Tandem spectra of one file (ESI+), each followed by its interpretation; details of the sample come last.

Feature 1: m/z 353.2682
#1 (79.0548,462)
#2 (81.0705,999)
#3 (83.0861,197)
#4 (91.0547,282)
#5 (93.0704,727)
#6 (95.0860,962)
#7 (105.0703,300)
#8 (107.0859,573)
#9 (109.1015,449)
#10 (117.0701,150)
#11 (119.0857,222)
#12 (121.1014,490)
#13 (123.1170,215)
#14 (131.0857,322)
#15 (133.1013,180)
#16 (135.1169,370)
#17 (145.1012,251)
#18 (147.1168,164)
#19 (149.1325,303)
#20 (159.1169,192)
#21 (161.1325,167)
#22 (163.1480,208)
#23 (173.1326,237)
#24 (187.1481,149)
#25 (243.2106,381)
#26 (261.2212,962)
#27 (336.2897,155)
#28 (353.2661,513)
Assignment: [M+H]+ of MG 18:3, C21H36O4. RT 698 s.
Fragment ions: 79.0548 C6H7+; 81.0705 C6H9+; 83.0861 C6H11+; 91.0547 C7H7+; 93.0704 C7H9+; 95.0860 C7H11+; 105.0703 C8H9+; 107.0859 C8H11+; 109.1015 C8H13+; 117.0701 C9H9+; 119.0857 C9H11+; 121.1014 C9H13+; 123.1170 C9H15+; 131.0857 C10H11+; 133.1013 C10H13+; 135.1169 C10H15+; 145.1012 C11H13+; 147.1168 C11H15+; 149.1325 C11H17+; 159.1169 C12H15+; 161.1325 C12H17+; 163.1480 C12H19+; 173.1326 C13H17+; 187.1481 C14H19+; 243.2106 C18H27+; 261.2212 C18H29O+; 353.2661 precursor

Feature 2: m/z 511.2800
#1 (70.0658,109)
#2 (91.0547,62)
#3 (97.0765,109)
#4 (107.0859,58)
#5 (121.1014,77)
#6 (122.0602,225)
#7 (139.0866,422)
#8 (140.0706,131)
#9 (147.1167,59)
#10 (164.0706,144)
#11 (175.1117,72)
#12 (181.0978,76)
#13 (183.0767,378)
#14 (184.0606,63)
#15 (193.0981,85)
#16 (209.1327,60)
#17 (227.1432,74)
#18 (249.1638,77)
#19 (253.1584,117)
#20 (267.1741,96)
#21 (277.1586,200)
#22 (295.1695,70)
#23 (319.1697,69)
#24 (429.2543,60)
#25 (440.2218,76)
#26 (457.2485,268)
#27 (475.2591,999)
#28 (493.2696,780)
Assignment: The ion is C29H39N2O6+. RT 697 s.
Fragment ions: 70.0658 C4H8N+; 91.0547 C7H7+; 97.0765 C5H9N2+; 107.0859 C8H11+; 121.1014 C9H13+; 122.0602 C7H8NO+; 139.0866 C7H11N2O+; 140.0706 C7H10NO2+; 147.1167 C11H15+; 164.0706 C9H10NO2+; 175.1117 C12H15O+; 181.0978 C9H13N2O2+; 183.0767 C8H11N2O3+; 184.0606 C8H10NO4+; 193.0981 C10H13N2O2+; 209.1327 C16H17+; 227.1432 C16H19O+; 249.1638 C19H21+; 253.1584 C18H21O+; 267.1741 C19H23O+; 277.1586 C20H21O+; 295.1695 C20H23O2+; 319.1697 C22H23O2+; 429.2543 C28H33N2O2+; 440.2218 C29H30NO3+; 457.2485 C29H33N2O3+; 475.2591 C29H35N2O4+; 493.2696 C29H37N2O5+

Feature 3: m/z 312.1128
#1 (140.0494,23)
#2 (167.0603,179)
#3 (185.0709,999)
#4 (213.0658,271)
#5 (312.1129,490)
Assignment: Ion C20H14N3O+, likely [M+H]+ of C20H13N3O; structure open. RT 715 s.
Fragment ions: 167.0603 C11H7N2+; 185.0709 C11H9N2O+; 312.1129 precursor
Ranked candidates for C20H13N3O [M+H]+: (1H-Indol-3-yl)(9H-pyrido[3,4-b]indol-1-yl)methanone, O=C(c1c[nH]c2ccccc12)c1nccc2c1[nH]c1ccccc12 0.16; Marinoquinoline F, O=C(c1c[nH]c2ccccc12)c1nc2ccccc2c2cc[nH]c12 0.10; something else 0.74

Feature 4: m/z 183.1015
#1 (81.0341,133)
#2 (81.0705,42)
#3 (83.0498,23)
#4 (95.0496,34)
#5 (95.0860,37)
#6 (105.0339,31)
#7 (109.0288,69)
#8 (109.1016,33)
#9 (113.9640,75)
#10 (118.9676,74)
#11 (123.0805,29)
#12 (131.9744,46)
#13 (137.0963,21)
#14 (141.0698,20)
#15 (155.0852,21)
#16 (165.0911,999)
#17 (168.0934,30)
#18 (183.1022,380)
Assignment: Ion C10H15O3+, likely [M+H]+ of C10H14O3; structure open. RT 701 s.
Fragment ions: 81.0341 C5H5O+; 81.0705 C6H9+; 109.0288 C6H5O2+; 165.0911 C10H13O2+; 183.1022 precursor
Ranked candidates for C10H14O3 [M+H]+: 5-pentylfuran-2-carboxylic acid, CCCCCc1ccc(C(=O)O)o1 0.26; 5-(3-methylbutyl)furan-2-carboxylic acid, CC(C)CCc1ccc(C(=O)O)o1 0.05; something else 0.69

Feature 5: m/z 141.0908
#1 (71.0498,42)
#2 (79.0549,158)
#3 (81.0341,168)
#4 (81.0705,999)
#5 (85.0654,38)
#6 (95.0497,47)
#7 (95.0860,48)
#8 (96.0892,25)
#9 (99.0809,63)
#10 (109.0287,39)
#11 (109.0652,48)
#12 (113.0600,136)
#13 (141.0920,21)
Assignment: Ion C8H13O2+, likely [M+H]+ of C8H12O2; structure open. RT 705 s.
Fragment ions: 71.0498 C4H7O+; 79.0549 C6H7+; 81.0341 C5H5O+; 81.0705 C6H9+; 95.0497 C6H7O+; 95.0860 C7H11+; 99.0809 C6H11O+; 109.0652 C7H9O+; 113.0600 C6H9O2+; 141.0920 precursor

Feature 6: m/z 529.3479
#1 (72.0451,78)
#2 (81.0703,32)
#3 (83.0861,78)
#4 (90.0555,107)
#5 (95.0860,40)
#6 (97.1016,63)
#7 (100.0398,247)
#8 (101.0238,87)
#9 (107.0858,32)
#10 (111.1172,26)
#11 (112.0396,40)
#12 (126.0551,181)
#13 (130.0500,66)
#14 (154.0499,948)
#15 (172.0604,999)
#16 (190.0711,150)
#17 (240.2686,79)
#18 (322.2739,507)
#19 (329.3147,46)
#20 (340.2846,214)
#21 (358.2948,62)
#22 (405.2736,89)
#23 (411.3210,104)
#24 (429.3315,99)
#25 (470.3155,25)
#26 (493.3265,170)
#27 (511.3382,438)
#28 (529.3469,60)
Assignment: Ion C27H49N2O8+, likely [M+H]+ of C27H48N2O8; structure open. Class: Carboxylic acids and derivatives. RT 693 s.
Fragment ions: 72.0451 C3H6NO+; 83.0861 C6H11+; 90.0555 C3H8NO2+; 97.1016 C7H13+; 100.0398 C4H6NO2+; 101.0238 C4H5O3+; 126.0551 C6H8NO2+; 130.0500 C5H8NO3+; 154.0499 C7H8NO3+; 172.0604 C7H10NO4+; 190.0711 C7H12NO5+; 240.2686 C16H34N+; 322.2739 C20H36NO2+; 340.2846 C20H38NO3+; 358.2948 C20H40NO4+; 493.3265 C27H45N2O6+; 511.3382 C27H47N2O7+; 529.3469 precursor

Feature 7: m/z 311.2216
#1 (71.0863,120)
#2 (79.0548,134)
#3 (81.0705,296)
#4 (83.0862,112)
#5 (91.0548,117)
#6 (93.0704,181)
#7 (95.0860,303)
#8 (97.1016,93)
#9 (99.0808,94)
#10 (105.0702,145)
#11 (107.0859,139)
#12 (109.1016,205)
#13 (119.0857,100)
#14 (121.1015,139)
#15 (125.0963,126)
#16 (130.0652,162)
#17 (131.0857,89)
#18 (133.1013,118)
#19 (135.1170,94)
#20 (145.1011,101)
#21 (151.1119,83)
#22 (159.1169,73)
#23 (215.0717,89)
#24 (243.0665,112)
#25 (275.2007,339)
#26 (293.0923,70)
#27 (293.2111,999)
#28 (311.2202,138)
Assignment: The ion is C18H31O4+. RT 704 s.
Fragment ions: 71.0863 C5H11+; 79.0548 C6H7+; 81.0705 C6H9+; 83.0862 C6H11+; 91.0548 C7H7+; 93.0704 C7H9+; 95.0860 C7H11+; 97.1016 C7H13+; 99.0808 C6H11O+; 105.0702 C8H9+; 107.0859 C8H11+; 109.1016 C8H13+; 119.0857 C9H11+; 121.1015 C9H13+; 125.0963 C8H13O+; 131.0857 C10H11+; 133.1013 C10H13+; 135.1170 C10H15+; 145.1011 C11H13+; 151.1119 C10H15O+; 159.1169 C12H15+; 275.2007 C18H27O2+; 293.2111 C18H29O3+; 311.2202 precursor

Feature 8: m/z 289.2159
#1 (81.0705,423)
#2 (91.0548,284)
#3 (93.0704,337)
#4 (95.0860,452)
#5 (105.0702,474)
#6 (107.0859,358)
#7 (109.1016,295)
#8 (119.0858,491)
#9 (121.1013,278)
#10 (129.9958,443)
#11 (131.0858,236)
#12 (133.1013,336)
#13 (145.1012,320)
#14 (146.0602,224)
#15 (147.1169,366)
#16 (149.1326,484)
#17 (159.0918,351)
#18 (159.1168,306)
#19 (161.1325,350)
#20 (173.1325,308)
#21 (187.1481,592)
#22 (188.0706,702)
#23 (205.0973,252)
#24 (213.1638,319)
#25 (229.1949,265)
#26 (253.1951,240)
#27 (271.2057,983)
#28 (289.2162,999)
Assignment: The ion is C19H29O2+. RT 700 s.
Fragment ions: 81.0705 C6H9+; 91.0548 C7H7+; 93.0704 C7H9+; 95.0860 C7H11+; 105.0702 C8H9+; 107.0859 C8H11+; 109.1016 C8H13+; 119.0858 C9H11+; 121.1013 C9H13+; 131.0858 C10H11+; 133.1013 C10H13+; 145.1012 C11H13+; 147.1169 C11H15+; 149.1326 C11H17+; 159.1168 C12H15+; 161.1325 C12H17+; 173.1325 C13H17+; 187.1481 C14H19+; 213.1638 C16H21+; 229.1949 C17H25+; 253.1951 C19H25+; 271.2057 C19H27O+; 289.2162 precursor
Ranked candidates: Oxandrolone, CC12COC(=O)CC1CCC1C2CCC2(C)C1CCC2(C)O as [M+H-H2O]+ 0.16; androstanedione, CC12CCC3C(CCC4CC(=O)CCC43C)C1CCC2=O as [M+H]+ 0.06; CC12CCC(=O)OC1CCC1C2CCC2(C)C1CCC2(C)O as [M+H-H2O]+ 0.05; CC12CCC3C(CCC4CC(OO)CCC43C)C1CCC2=O as [M+H-H2O]+ 0.04; something else 0.69

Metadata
MS platform: Q Exactive
Medium: modified MYM agar
Extract: ethyl acetate
Run type: medium control
Project: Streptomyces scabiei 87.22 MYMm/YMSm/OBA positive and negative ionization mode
